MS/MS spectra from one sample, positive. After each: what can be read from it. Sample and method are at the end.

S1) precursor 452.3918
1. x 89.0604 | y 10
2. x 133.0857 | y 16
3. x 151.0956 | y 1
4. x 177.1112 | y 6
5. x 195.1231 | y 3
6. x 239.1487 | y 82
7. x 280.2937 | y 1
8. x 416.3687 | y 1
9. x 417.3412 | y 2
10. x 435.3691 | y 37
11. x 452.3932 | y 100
Assigned ions: 435.3691 C24H51O6+, 239.1487 C10H23O6+. C24H54NO6+; most likely C24H50O6 as [M+NH4]+. No structure assigned. Class: Organooxygen compounds. It comes off at 2.4 min.
Chance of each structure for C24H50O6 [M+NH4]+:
CCCCCCCCCCCCCCOCCOCCOCCOCCOCCO: 0.43
CCCCCCCCCCCCC(C)OCCOCCOCCOCCOCCO (in silico): 0.05
none of these: 0.52

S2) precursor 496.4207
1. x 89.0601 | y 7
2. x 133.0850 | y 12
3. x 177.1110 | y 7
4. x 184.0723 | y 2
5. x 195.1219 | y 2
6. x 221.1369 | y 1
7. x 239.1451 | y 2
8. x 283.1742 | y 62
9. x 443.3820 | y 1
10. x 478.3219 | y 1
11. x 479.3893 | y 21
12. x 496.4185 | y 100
C26H58NO7+; most likely C26H54O7 as [M+NH4]+. No structure assigned. Class: Organooxygen compounds. It comes off at 2.4 min.
Chance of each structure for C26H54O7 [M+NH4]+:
3,6,9,12,15,18-Hexaoxadotriacontan-1-ol, CCCCCCCCCCCCCCOCCOCCOCCOCCOCCOCCO: 0.30
CCCCCCCCCCCCC(C)OCCOCCOCCOCCOCCOCCO (in silico): 0.07
none of these: 0.63

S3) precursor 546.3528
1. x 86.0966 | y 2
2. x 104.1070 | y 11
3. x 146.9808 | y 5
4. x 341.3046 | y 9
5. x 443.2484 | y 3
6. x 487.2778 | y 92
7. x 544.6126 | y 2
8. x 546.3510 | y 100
Lipid LPC 18:0 (C26H54NO7P, [M+Na]+), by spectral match. (lysophosphatidylcholine). It comes off at 2.4 min.

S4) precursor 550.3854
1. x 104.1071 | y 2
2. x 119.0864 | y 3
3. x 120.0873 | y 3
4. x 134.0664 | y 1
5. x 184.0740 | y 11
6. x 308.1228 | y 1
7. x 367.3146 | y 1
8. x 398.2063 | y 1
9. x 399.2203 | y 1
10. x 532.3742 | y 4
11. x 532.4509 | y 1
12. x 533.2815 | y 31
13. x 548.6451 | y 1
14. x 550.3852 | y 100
[M+H]+ of LPC 20:1, C28H56NO7P (rule-based lipid annotation). The chain is known only by its carbons and double bonds. It comes off at 2.6 min.

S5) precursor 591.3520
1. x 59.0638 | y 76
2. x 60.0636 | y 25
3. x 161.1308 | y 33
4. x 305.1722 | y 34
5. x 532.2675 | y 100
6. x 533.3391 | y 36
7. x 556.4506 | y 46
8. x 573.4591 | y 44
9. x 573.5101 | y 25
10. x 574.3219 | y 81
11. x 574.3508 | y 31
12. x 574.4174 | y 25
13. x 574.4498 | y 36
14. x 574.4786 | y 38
Unknown. It comes off at 3.0 min.

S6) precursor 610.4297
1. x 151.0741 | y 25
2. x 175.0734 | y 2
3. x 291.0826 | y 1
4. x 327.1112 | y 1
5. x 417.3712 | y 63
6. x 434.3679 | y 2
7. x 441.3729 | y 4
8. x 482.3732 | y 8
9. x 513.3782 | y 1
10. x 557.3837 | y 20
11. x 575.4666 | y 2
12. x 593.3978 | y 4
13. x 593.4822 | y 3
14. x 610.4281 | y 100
C34H60NO8+; most likely C34H56O8 as [M+NH4]+. No structure assigned. Class: Prenol lipids. It comes off at 3.0 min.
Chance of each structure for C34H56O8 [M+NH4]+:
Cc1c(OC2OC(C(=O)O)C(O)C(O)C2O)cc2c(c1C)OC(C)(CCCC(C)CCCC(C)CCCC(C)C)CC2 (in silico): 0.19
none of these: 0.81

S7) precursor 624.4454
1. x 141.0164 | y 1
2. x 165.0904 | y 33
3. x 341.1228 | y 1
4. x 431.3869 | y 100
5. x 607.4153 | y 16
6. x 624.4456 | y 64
Fragment formulas: 431.3869 C29H51O2+, 165.0904 C10H13O2+. C35H62NO8+; most likely C35H58O8 as [M+NH4]+. No structure assigned. Class: Prenol lipids. It comes off at 3.2 min.
Chance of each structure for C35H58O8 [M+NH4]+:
Cc1c(C)c2c(c(C)c1OC1OC(C(=O)O)C(O)C(O)C1O)CCC(C)(CCCC(C)CCCC(C)CCCC(C)C)O2 (in silico): 0.23
none of these: 0.77

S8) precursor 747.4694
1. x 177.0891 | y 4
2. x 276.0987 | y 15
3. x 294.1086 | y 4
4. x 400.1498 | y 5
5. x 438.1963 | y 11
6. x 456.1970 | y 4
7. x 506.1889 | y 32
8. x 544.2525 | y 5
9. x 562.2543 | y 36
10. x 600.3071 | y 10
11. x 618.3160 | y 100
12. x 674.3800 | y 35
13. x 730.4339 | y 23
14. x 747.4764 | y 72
No confident match or formula. It comes off at 3.4 min.

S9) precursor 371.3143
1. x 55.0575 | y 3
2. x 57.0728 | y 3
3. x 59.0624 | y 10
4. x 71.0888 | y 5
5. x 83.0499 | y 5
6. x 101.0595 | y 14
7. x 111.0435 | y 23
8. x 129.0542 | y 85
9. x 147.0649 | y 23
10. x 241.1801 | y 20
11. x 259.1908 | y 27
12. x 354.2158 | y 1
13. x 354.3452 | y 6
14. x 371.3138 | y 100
Putatively Di(2-ethylhexyl) adipate (C22H42O4, [M+H]+): CCCCC(CC)COC(=O)CCCCC(=O)OCC(CC)CCCC. (Fatty Acyls). It comes off at 4.2 min.

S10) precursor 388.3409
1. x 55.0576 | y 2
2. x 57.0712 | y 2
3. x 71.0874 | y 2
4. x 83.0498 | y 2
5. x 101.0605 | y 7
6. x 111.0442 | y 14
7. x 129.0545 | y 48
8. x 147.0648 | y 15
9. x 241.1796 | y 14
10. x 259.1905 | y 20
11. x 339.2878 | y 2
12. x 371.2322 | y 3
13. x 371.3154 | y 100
Assigned ions: 371.3154 C22H43O4+, 259.1905 C14H27O4+, 147.0648 C6H11O4+, 129.0545 C6H9O3+. Composition C22H46NO4+; not identified further. Class: Fatty Acyls. It comes off at 4.2 min.

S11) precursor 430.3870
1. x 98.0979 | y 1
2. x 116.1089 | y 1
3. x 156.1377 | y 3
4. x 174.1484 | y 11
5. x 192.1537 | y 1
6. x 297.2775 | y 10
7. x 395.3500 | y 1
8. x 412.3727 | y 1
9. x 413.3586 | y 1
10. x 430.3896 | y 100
C25H52NO4+; most likely C25H51NO4 as [M+H]+. No structure assigned. Class: Fatty Acyls. It comes off at 4.3 min.
Chance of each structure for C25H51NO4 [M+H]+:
CCCCCCCCCCCCCCCC(=O)OC(C)CN(CC(C)O)CC(C)O (in silico): 0.17
none of these: 0.83

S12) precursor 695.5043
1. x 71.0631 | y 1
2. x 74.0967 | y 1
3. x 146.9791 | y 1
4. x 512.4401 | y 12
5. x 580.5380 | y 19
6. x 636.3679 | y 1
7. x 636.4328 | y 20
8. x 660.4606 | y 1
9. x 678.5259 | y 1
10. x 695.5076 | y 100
[M+Na]+ of SM 32:2;O2, C37H73N2O6P. It comes off at 4.5 min.

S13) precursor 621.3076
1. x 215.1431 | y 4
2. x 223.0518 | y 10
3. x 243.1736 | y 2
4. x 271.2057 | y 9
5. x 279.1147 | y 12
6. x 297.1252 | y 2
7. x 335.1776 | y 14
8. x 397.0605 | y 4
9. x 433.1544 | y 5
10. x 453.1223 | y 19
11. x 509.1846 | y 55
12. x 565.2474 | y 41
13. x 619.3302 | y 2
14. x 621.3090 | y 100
C33H51O7P2+; most likely C33H50O7P2 as [M+H]+. No structure assigned. Class: Benzene and substituted derivatives. It comes off at 4.6 min.
Chance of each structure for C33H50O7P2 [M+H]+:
CC(C)(C)c1ccc(OP2OCC3(CO2)COP(=O)(Oc2ccc(C(C)(C)C)cc2C(C)(C)C)OC3)c(C(C)(C)C)c1: 0.30
CC(C)(C)c1ccc(OP2(=O)OCC3(CO2)COP(=O)(c2ccc(C(C)(C)C)cc2C(C)(C)C)OC3)c(C(C)(C)C)c1 (in silico): 0.04
none of these: 0.66

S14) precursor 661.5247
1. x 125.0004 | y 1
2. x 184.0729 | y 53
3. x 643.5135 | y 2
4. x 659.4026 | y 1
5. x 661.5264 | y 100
Main product ions: 643.5135 C36H72N2O5P+, 184.0729 C5H15NO4P+. C36H74N2O6P+; most likely C36H73N2O6P as [M+H]+. No structure assigned. Class: Sphingolipids. It comes off at 4.7 min.

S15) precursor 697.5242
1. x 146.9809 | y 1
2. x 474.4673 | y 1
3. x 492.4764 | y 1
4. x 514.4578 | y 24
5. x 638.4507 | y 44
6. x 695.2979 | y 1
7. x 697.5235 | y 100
[M+Na]+ of SM 32:1;O2, C37H75N2O6P. It comes off at 5.1 min.

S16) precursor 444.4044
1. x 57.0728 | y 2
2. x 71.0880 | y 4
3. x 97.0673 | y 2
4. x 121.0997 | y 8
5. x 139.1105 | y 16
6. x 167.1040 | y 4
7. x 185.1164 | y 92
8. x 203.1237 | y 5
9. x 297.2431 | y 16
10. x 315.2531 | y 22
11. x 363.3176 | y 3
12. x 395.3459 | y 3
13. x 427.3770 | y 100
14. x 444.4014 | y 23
Composition C26H54NO4+; not identified further. Another ion of the same compound would help confirm this. It comes off at 5.4 min.

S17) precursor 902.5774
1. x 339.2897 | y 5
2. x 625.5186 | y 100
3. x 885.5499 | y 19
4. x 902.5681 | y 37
C47H85NO13P+; most likely C47H81O13P as [M+NH4]+. No structure assigned. Class: Glycerophospholipids. It comes off at 5.4 min.

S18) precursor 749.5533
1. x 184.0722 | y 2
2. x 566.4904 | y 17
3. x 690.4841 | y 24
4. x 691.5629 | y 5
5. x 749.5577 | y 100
C41H79N2NaO6P+; most likely C41H79N2O6P as [M+Na]+. No structure assigned. Class: Sphingolipids. It comes off at 5.5 min.

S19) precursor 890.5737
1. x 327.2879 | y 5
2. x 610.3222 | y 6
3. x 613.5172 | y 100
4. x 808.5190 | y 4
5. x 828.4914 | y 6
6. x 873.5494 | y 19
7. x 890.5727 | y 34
Fragments: 873.5494 C46H82O13P+, 613.5172 C40H69O4+. [M+NH4]+ of PI 37:4, C46H81O13P (rule-based lipid annotation). It comes off at 5.6 min.

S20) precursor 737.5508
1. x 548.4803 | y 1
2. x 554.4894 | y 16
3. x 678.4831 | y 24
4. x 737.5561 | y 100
C40H79N2NaO6P+; most likely C40H79N2O6P as [M+Na]+. No structure assigned. It comes off at 5.6 min.

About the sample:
Sample metadata: method: reversed-phase LC-MS positive mode QTOF; run type: pooled QC
Data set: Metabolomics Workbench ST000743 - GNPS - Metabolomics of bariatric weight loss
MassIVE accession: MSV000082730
